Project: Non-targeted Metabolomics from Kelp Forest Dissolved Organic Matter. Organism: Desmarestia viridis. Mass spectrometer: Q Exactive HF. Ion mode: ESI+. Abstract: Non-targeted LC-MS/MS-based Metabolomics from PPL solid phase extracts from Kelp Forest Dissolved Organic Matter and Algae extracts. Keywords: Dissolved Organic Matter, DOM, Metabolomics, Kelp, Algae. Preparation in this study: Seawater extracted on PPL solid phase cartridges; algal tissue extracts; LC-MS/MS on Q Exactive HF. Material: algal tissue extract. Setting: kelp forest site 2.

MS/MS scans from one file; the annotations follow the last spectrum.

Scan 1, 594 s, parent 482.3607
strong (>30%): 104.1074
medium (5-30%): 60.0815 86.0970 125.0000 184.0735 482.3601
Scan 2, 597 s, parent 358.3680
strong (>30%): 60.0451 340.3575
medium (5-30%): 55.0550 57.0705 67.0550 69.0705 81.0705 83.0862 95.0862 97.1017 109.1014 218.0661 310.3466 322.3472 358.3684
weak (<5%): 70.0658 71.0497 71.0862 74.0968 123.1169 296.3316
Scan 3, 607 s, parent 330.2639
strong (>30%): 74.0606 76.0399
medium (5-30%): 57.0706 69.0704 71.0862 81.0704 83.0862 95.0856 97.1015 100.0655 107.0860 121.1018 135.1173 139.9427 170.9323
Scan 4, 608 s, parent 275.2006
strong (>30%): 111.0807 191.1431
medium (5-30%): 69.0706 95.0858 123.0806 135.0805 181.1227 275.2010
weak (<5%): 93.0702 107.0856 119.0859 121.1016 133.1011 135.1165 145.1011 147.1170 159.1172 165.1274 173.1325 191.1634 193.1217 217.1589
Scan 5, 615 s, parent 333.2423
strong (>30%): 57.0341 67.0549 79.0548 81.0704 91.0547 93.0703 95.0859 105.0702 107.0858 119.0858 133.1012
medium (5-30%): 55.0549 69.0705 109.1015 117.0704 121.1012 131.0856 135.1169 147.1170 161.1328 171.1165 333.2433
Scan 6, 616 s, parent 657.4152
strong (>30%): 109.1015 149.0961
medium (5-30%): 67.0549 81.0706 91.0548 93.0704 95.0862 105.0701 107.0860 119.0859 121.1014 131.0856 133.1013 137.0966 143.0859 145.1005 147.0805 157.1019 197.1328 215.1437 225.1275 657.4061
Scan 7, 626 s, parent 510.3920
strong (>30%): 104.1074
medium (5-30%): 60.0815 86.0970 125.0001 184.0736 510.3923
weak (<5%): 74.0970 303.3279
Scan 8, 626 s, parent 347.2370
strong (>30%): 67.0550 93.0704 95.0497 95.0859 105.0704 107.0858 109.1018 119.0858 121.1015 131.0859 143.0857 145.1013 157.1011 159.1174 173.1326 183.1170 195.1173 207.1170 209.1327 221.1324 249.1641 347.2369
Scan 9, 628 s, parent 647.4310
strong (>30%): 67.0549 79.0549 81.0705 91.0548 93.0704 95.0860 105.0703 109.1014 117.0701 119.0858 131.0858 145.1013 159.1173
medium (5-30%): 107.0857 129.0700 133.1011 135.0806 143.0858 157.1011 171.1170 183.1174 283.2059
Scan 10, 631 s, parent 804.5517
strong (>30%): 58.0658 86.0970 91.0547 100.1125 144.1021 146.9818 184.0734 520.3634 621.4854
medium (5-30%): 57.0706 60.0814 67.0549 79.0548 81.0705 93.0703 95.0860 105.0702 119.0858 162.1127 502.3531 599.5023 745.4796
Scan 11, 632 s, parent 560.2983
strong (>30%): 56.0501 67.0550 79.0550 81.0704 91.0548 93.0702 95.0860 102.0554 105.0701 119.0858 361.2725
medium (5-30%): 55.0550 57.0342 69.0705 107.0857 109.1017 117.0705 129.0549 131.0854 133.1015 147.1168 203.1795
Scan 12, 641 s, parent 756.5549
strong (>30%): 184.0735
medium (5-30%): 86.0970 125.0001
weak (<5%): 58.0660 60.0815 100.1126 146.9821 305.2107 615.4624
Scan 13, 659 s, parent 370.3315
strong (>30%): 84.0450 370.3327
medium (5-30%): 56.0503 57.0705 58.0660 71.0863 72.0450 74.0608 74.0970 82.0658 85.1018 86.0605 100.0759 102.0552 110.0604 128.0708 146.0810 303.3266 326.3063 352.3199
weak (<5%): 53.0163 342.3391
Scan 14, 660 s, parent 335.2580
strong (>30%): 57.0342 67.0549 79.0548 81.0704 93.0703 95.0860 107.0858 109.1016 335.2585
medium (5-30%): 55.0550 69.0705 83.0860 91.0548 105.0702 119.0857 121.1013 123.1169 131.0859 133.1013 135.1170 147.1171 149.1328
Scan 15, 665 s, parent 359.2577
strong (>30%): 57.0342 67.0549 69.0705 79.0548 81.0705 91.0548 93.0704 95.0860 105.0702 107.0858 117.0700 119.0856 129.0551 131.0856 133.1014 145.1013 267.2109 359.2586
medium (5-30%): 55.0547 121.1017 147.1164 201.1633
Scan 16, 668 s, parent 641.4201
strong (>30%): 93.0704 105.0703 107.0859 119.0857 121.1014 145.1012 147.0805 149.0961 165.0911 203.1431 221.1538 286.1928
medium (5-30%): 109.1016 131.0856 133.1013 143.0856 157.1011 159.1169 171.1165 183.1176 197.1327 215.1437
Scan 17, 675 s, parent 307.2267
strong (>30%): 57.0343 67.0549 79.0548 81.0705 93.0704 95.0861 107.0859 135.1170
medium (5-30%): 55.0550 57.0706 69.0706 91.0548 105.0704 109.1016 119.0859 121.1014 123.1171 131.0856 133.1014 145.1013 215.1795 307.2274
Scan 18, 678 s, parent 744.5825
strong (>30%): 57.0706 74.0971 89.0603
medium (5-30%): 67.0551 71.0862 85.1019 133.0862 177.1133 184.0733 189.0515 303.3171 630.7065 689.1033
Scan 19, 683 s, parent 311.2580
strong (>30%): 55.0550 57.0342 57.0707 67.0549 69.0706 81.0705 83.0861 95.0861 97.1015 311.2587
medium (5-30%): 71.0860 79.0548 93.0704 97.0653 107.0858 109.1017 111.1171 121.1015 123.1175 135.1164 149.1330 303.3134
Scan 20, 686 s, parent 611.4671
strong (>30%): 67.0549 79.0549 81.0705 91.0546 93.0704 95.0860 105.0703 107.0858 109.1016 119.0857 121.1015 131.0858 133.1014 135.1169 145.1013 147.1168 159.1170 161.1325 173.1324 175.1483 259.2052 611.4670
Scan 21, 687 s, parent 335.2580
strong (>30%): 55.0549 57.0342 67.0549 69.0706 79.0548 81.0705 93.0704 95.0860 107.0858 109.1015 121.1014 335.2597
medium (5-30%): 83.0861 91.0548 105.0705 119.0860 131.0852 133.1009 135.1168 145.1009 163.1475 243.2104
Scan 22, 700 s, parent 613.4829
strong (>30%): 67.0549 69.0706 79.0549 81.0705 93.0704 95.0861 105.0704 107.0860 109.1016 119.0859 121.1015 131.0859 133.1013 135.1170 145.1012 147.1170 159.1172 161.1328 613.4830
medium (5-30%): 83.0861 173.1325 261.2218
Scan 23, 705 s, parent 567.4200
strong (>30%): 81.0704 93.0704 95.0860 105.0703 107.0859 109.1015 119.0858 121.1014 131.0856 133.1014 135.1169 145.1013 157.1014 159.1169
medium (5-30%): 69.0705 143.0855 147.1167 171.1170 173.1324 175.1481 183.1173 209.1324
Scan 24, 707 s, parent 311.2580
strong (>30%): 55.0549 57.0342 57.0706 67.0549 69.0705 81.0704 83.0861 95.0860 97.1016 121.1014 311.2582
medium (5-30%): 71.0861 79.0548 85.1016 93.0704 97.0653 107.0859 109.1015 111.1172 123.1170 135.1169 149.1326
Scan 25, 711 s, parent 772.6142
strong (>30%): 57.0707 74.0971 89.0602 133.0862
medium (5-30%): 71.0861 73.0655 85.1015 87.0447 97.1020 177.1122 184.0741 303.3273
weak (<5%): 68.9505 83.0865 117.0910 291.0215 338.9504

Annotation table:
1 (482.3607): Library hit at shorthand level: LPC O-16:0 | C24H52NO6P | [M+H]+. Belongs to ether lysophosphatidylcholine.
Peak formulas, by exact mass: 482.3601 = precursor | 184.0735 = C5H15NO4P+ | 125.0000 = C2H6O4P+ | 104.1074 = C5H14NO+ | 86.0970 = C5H12N+ | 60.0815 = C3H10N+
2 (358.3680): Ion C22H48NO2+, likely [M+H]+ of C22H47NO2; structure open.
Peak formulas, by exact mass: 358.3684 = precursor | 322.3472 = C22H44N+ | 109.1014 = C8H13+ | 97.1017 = C7H13+ | 95.0862 = C7H11+ | 83.0862 = C6H11+ | 81.0705 = C6H9+ | 69.0705 = C5H9+ | 67.0550 = C5H7+ | 60.0451 = C2H6NO+ | 57.0705 = C4H9+ | 55.0550 = C4H7+
3 (330.2639): Ion C18H36NO4+, likely [M+H]+ of C18H35NO4; structure open. Likely class: Carboxylic acids and derivatives.
Peak formulas, by exact mass: 135.1173 = C10H15+ | 121.1018 = C9H13+ | 107.0860 = C8H11+ | 97.1015 = C7H13+ | 95.0856 = C7H11+ | 83.0862 = C6H11+ | 81.0704 = C6H9+ | 76.0399 = C2H6NO2+ | 74.0606 = C3H8NO+ | 71.0862 = C5H11+ | 69.0704 = C5H9+ | 57.0706 = C4H9+
Chance of each structure for C18H35NO4 [M+H]+: 3-hydroxyhexadecanoyl glycine, CCCCCCCCCCCCCC(O)CC(=O)NCC(=O)O (0.13) | CCCCCCC(O)CCCCCCCCC(=O)NCC(=O)O (in silico) (0.13) | O=C(O)CNC(=O)CCCCCCCCCCCCCCCO (in silico) (0.07) | other (0.67)
4 (275.2006): Composition C18H27O2+; not identified further.
Peak formulas, by exact mass: 275.2010 = precursor | 191.1431 = C13H19O+ | 181.1227 = C11H17O2+ | 165.1274 = C11H17O+ | 135.1165 = C10H15+ | 135.0805 = C9H11O+ | 133.1011 = C10H13+ | 123.0806 = C8H11O+ | 121.1016 = C9H13+ | 119.0859 = C9H11+ | 111.0807 = C7H11O+ | 95.0858 = C7H11+ | 93.0702 = C7H9+ | 69.0706 = C5H9+
Chance of each structure for C18H26O2 [M+H]+: CC(=O)C=CC=C(C)C=CC12OC1(C)CCCC2(C)C (0.36) | CC(=O)CCC=C(C)C=CC1=C(C)C(=O)CCC1(C)C (0.17) | CC(=O)CCC=C(C)C=CC1C(C)=CC(=O)CC1(C)C (0.04) | CC(=O)C=CC1(C)C(C)CCC2(C)C(C)=CC(=O)CC21 (0.04) | other (0.39)
5 (333.2423): Composition C21H33O3+; not identified further.
Peak formulas, by exact mass: 333.2433 = precursor | 171.1165 = C13H15+ | 161.1328 = C12H17+ | 147.1170 = C11H15+ | 135.1169 = C10H15+ | 133.1012 = C10H13+ | 131.0856 = C10H11+ | 121.1012 = C9H13+ | 119.0858 = C9H11+ | 117.0704 = C9H9+ | 109.1015 = C8H13+ | 107.0858 = C8H11+ | 105.0702 = C8H9+ | 95.0859 = C7H11+ | 93.0703 = C7H9+ | 91.0547 = C7H7+ | 81.0704 = C6H9+ | 79.0548 = C6H7+ | 69.0705 = C5H9+ | 67.0549 = C5H7+ | 57.0341 = C3H5O+ | 55.0549 = C4H7+
6 (657.4152): Composition C42H57O6+; not identified further. Likely class: Prenol lipids.
Peak formulas, by exact mass: 225.1275 = C16H17O+ | 215.1437 = C15H19O+ | 197.1328 = C15H17+ | 157.1019 = C12H13+ | 149.0961 = C10H13O+ | 147.0805 = C10H11O+ | 143.0859 = C11H11+ | 137.0966 = C9H13O+ | 133.1013 = C10H13+ | 131.0856 = C10H11+ | 121.1014 = C9H13+ | 119.0859 = C9H11+ | 109.1015 = C8H13+ | 107.0860 = C8H11+ | 105.0701 = C8H9+ | 95.0862 = C7H11+ | 93.0704 = C7H9+ | 91.0548 = C7H7+ | 81.0706 = C6H9+ | 67.0549 = C5H7+
Chance of each structure: CC(=O)OC1CC(C)(C)C(=C=CC(=CC=CC(C)=CC=CC=C(C)C=CC=C(C)C(=O)CC23OC2(C)CC(O)CC3(C)C)CO)C(C)(O)C1 as [M+H-H2O]+ (0.23) | CC(=O)OC1CC(C)(C)C(=C=CC(C)=CC=CC(C)=CC=CC=C(C)C=CC=C(C#CC23OC2(C)CC(O)CC3(C)C)CO)C(C)(O)C1 as [M+H]+ (0.04) | other (0.73)
7 (510.3920): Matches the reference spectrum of LPC O-18:0: C26H56NO6P, ion [M+H]+.
Peak formulas, by exact mass: 510.3923 = precursor | 184.0736 = C5H15NO4P+ | 125.0001 = C2H6O4P+ | 104.1074 = C5H14NO+ | 86.0970 = C5H12N+ | 60.0815 = C3H10N+
8 (347.2370): Best ion formula, uncertain: C25H31O+.
Peak formulas, by exact mass: 347.2369 = precursor | 249.1641 = C19H21+ | 221.1324 = C17H17+ | 209.1327 = C16H17+ | 207.1170 = C16H15+ | 195.1173 = C15H15+ | 183.1170 = C14H15+ | 173.1326 = C13H17+ | 159.1174 = C12H15+ | 157.1011 = C12H13+ | 145.1013 = C11H13+ | 143.0857 = C11H11+ | 131.0859 = C10H11+ | 121.1015 = C9H13+ | 119.0858 = C9H11+ | 109.1018 = C8H13+ | 107.0858 = C8H11+ | 105.0704 = C8H9+ | 95.0859 = C7H11+ | 95.0497 = C6H7O+ | 93.0704 = C7H9+ | 67.0550 = C5H7+
9 (647.4310): Formula C41H58O6 ([M+H]+), rings plus double bonds: 13. No structure assigned.
Peak formulas, by exact mass: 283.2059 = C20H27O+ | 183.1174 = C14H15+ | 171.1170 = C13H15+ | 159.1173 = C12H15+ | 157.1011 = C12H13+ | 145.1013 = C11H13+ | 143.0858 = C11H11+ | 135.0806 = C9H11O+ | 133.1011 = C10H13+ | 131.0858 = C10H11+ | 129.0700 = C10H9+ | 119.0858 = C9H11+ | 117.0701 = C9H9+ | 109.1014 = C8H13+ | 107.0857 = C8H11+ | 105.0703 = C8H9+ | 95.0860 = C7H11+ | 93.0704 = C7H9+ | 91.0548 = C7H7+ | 81.0705 = C6H9+ | 79.0549 = C6H7+ | 67.0549 = C5H7+
10 (804.5517): Ion C44H80NNaO8P+, likely [M+Na]+ of C44H80NO8P; structure open. Likely class: Glycerophospholipids.
Peak formulas, by exact mass: 745.4796 = C41H71NaO8P+ | 599.5023 = C37H68NaO4+ | 162.1127 = C7H16NO3+ | 146.9818 = C2H5NaO4P+ | 144.1021 = C7H14NO2+ | 119.0858 = C9H11+ | 105.0702 = C8H9+ | 100.1125 = C6H14N+ | 95.0860 = C7H11+ | 93.0703 = C7H9+ | 91.0547 = C7H7+ | 86.0970 = C5H12N+ | 81.0705 = C6H9+ | 79.0548 = C6H7+ | 67.0549 = C5H7+ | 60.0814 = C3H10N+ | 58.0658 = C3H8N+ | 57.0706 = C4H9+
11 (560.2983): Ion C27H47NO9P+, likely [M+H]+ of C27H46NO9P; structure open. Likely class: Glycerophospholipids.
Peak formulas, by exact mass: 203.1795 = C15H23+ | 147.1168 = C11H15+ | 133.1015 = C10H13+ | 131.0854 = C10H11+ | 129.0549 = C6H9O3+ | 119.0858 = C9H11+ | 117.0705 = C9H9+ | 109.1017 = C8H13+ | 107.0857 = C8H11+ | 105.0701 = C8H9+ | 102.0554 = C4H8NO2+ | 95.0860 = C7H11+ | 93.0702 = C7H9+ | 91.0548 = C7H7+ | 81.0704 = C6H9+ | 79.0550 = C6H7+ | 69.0705 = C5H9+ | 67.0550 = C5H7+ | 57.0342 = C3H5O+ | 56.0501 = C3H6N+ | 55.0550 = C4H7+
12 (756.5549): [M+H]+ of PC 34:3, C42H78NO8P.
Peak formulas, by exact mass: 184.0735 = C5H15NO4P+ | 125.0001 = C2H6O4P+ | 86.0970 = C5H12N+
13 (370.3315): Composition C22H44NO3+; not identified further.
Peak formulas, by exact mass: 370.3327 = precursor | 326.3063 = C20H40NO2+ | 146.0810 = C6H12NO3+ | 128.0708 = C6H10NO2+ | 110.0604 = C6H8NO+ | 102.0552 = C4H8NO2+ | 100.0759 = C5H10NO+ | 86.0605 = C4H8NO+ | 85.1018 = C6H13+ | 84.0450 = C4H6NO+ | 82.0658 = C5H8N+ | 74.0970 = C4H12N+ | 74.0608 = C3H8NO+ | 72.0450 = C3H6NO+ | 71.0863 = C5H11+ | 58.0660 = C3H8N+ | 57.0705 = C4H9+ | 56.0503 = C3H6N+
14 (335.2580): Composition C21H35O3+; not identified further.
Peak formulas, by exact mass: 335.2585 = precursor | 149.1328 = C11H17+ | 147.1171 = C11H15+ | 135.1170 = C10H15+ | 133.1013 = C10H13+ | 131.0859 = C10H11+ | 123.1169 = C9H15+ | 121.1013 = C9H13+ | 119.0857 = C9H11+ | 109.1016 = C8H13+ | 107.0858 = C8H11+ | 105.0702 = C8H9+ | 95.0860 = C7H11+ | 93.0703 = C7H9+ | 91.0548 = C7H7+ | 83.0860 = C6H11+ | 81.0704 = C6H9+ | 79.0548 = C6H7+ | 69.0705 = C5H9+ | 67.0549 = C5H7+ | 57.0342 = C3H5O+ | 55.0550 = C4H7+
15 (359.2577): Composition C23H35O3+; not identified further.
Peak formulas, by exact mass: 359.2586 = precursor | 267.2109 = C20H27+ | 147.1164 = C11H15+ | 145.1013 = C11H13+ | 133.1014 = C10H13+ | 131.0856 = C10H11+ | 129.0551 = C6H9O3+ | 121.1017 = C9H13+ | 119.0856 = C9H11+ | 117.0700 = C9H9+ | 107.0858 = C8H11+ | 105.0702 = C8H9+ | 95.0860 = C7H11+ | 93.0704 = C7H9+ | 91.0548 = C7H7+ | 81.0705 = C6H9+ | 79.0548 = C6H7+ | 69.0705 = C5H9+ | 67.0549 = C5H7+ | 57.0342 = C3H5O+ | 55.0547 = C4H7+
16 (641.4201): Composition C42H57O5+; not identified further.
Peak formulas, by exact mass: 286.1928 = C19H26O2+• | 221.1538 = C14H21O2+ | 215.1437 = C15H19O+ | 203.1431 = C14H19O+ | 197.1327 = C15H17+ | 183.1176 = C14H15+ | 171.1165 = C13H15+ | 165.0911 = C10H13O2+ | 159.1169 = C12H15+ | 157.1011 = C12H13+ | 149.0961 = C10H13O+ | 147.0805 = C10H11O+ | 145.1012 = C11H13+ | 143.0856 = C11H11+ | 133.1013 = C10H13+ | 131.0856 = C10H11+ | 121.1014 = C9H13+ | 119.0857 = C9H11+ | 109.1016 = C8H13+ | 107.0859 = C8H11+ | 105.0703 = C8H9+ | 93.0704 = C7H9+
17 (307.2267): Composition C19H31O3+; not identified further. Possibly formed in the source.
Peak formulas, by exact mass: 307.2274 = precursor | 215.1795 = C16H23+ | 145.1013 = C11H13+ | 135.1170 = C10H15+ | 133.1014 = C10H13+ | 131.0856 = C10H11+ | 123.1171 = C9H15+ | 121.1014 = C9H13+ | 119.0859 = C9H11+ | 109.1016 = C8H13+ | 107.0859 = C8H11+ | 105.0704 = C8H9+ | 95.0861 = C7H11+ | 93.0704 = C7H9+ | 91.0548 = C7H7+ | 81.0705 = C6H9+ | 79.0548 = C6H7+ | 69.0706 = C5H9+ | 67.0549 = C5H7+ | 57.0706 = C4H9+ | 57.0343 = C3H5O+ | 55.0550 = C4H7+
18 (744.5825): Composition C38H82NO12+; not identified further. Likely class: Organooxygen compounds.
Peak formulas, by exact mass: 184.0733 = C9H12O4+• | 177.1133 = C8H17O4+ | 133.0862 = C6H13O3+ | 89.0603 = C4H9O2+ | 85.1019 = C6H13+ | 71.0862 = C5H11+ | 67.0551 = C5H7+ | 57.0706 = C4H9+
19 (311.2580): Composition C19H35O3+; not identified further. Likely class: Glycerolipids.
Peak formulas, by exact mass: 311.2587 = precursor | 149.1330 = C11H17+ | 135.1164 = C10H15+ | 123.1175 = C9H15+ | 121.1015 = C9H13+ | 111.1171 = C8H15+ | 109.1017 = C8H13+ | 107.0858 = C8H11+ | 97.1015 = C7H13+ | 97.0653 = C6H9O+ | 95.0861 = C7H11+ | 93.0704 = C7H9+ | 83.0861 = C6H11+ | 81.0705 = C6H9+ | 79.0548 = C6H7+ | 71.0860 = C5H11+ | 69.0706 = C5H9+ | 67.0549 = C5H7+ | 57.0707 = C4H9+ | 57.0342 = C3H5O+ | 55.0550 = C4H7+
20 (611.4671): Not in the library, but it fragments like DG 36:6 offset by -2.0157 = -H2. Ion C39H63O5+, neutral C39H62O5. Probably two fewer hydrogens (one more ring or double bond); the site is not known.
Peak formulas, by exact mass: 611.4670 = precursor | 175.1483 = C13H19+ | 173.1324 = C13H17+ | 161.1325 = C12H17+ | 159.1170 = C12H15+ | 147.1168 = C11H15+ | 145.1013 = C11H13+ | 135.1169 = C10H15+ | 133.1014 = C10H13+ | 131.0858 = C10H11+ | 121.1015 = C9H13+ | 119.0857 = C9H11+ | 109.1016 = C8H13+ | 107.0858 = C8H11+ | 105.0703 = C8H9+ | 95.0860 = C7H11+ | 93.0704 = C7H9+ | 91.0546 = C7H7+ | 81.0705 = C6H9+ | 79.0549 = C6H7+ | 67.0549 = C5H7+
21 (335.2580): Composition C21H35O3+; not identified further.
Peak formulas, by exact mass: 335.2597 = precursor | 145.1009 = C11H13+ | 135.1168 = C10H15+ | 133.1009 = C10H13+ | 131.0852 = C10H11+ | 121.1014 = C9H13+ | 119.0860 = C9H11+ | 109.1015 = C8H13+ | 107.0858 = C8H11+ | 105.0705 = C8H9+ | 95.0860 = C7H11+ | 93.0704 = C7H9+ | 91.0548 = C7H7+ | 83.0861 = C6H11+ | 81.0705 = C6H9+ | 79.0548 = C6H7+ | 69.0706 = C5H9+ | 67.0549 = C5H7+ | 57.0342 = C3H5O+ | 55.0549 = C4H7+
22 (613.4829): Ion C39H65O5+, likely [M+H]+ of C39H64O5; structure open.
Peak formulas, by exact mass: 613.4830 = precursor | 261.2218 = C18H29O+ | 173.1325 = C13H17+ | 161.1328 = C12H17+ | 159.1172 = C12H15+ | 147.1170 = C11H15+ | 145.1012 = C11H13+ | 135.1170 = C10H15+ | 133.1013 = C10H13+ | 131.0859 = C10H11+ | 121.1015 = C9H13+ | 119.0859 = C9H11+ | 109.1016 = C8H13+ | 107.0860 = C8H11+ | 105.0704 = C8H9+ | 95.0861 = C7H11+ | 93.0704 = C7H9+ | 83.0861 = C6H11+ | 81.0705 = C6H9+ | 79.0549 = C6H7+ | 69.0706 = C5H9+ | 67.0549 = C5H7+
23 (567.4200): Composition C40H55O2+; not identified further. Likely class: Prenol lipids.
Peak formulas, by exact mass: 209.1324 = C16H17+ | 183.1173 = C14H15+ | 175.1481 = C13H19+ | 173.1324 = C13H17+ | 171.1170 = C13H15+ | 159.1169 = C12H15+ | 157.1014 = C12H13+ | 147.1167 = C11H15+ | 145.1013 = C11H13+ | 143.0855 = C11H11+ | 135.1169 = C10H15+ | 133.1014 = C10H13+ | 131.0856 = C10H11+ | 121.1014 = C9H13+ | 119.0858 = C9H11+ | 109.1015 = C8H13+ | 107.0859 = C8H11+ | 105.0703 = C8H9+ | 95.0860 = C7H11+ | 93.0704 = C7H9+ | 81.0704 = C6H9+ | 69.0705 = C5H9+
24 (311.2580): Composition C19H35O3+; not identified further. Likely class: Glycerolipids.
Peak formulas, by exact mass: 311.2582 = precursor | 149.1326 = C11H17+ | 135.1169 = C10H15+ | 123.1170 = C9H15+ | 121.1014 = C9H13+ | 111.1172 = C8H15+ | 109.1015 = C8H13+ | 107.0859 = C8H11+ | 97.1016 = C7H13+ | 97.0653 = C6H9O+ | 95.0860 = C7H11+ | 93.0704 = C7H9+ | 85.1016 = C6H13+ | 83.0861 = C6H11+ | 81.0704 = C6H9+ | 79.0548 = C6H7+ | 71.0861 = C5H11+ | 69.0705 = C5H9+ | 67.0549 = C5H7+ | 57.0706 = C4H9+ | 57.0342 = C3H5O+ | 55.0549 = C4H7+
25 (772.6142): Composition C40H86NO12+; not identified further.
Peak formulas, by exact mass: 184.0741 = C9H12O4+• | 177.1122 = C8H17O4+ | 133.0862 = C6H13O3+ | 117.0910 = C6H13O2+ | 97.1020 = C7H13+ | 89.0602 = C4H9O2+ | 87.0447 = C4H7O2+ | 85.1015 = C6H13+ | 83.0865 = C6H11+ | 73.0655 = C4H9O+ | 71.0861 = C5H11+ | 57.0707 = C4H9+
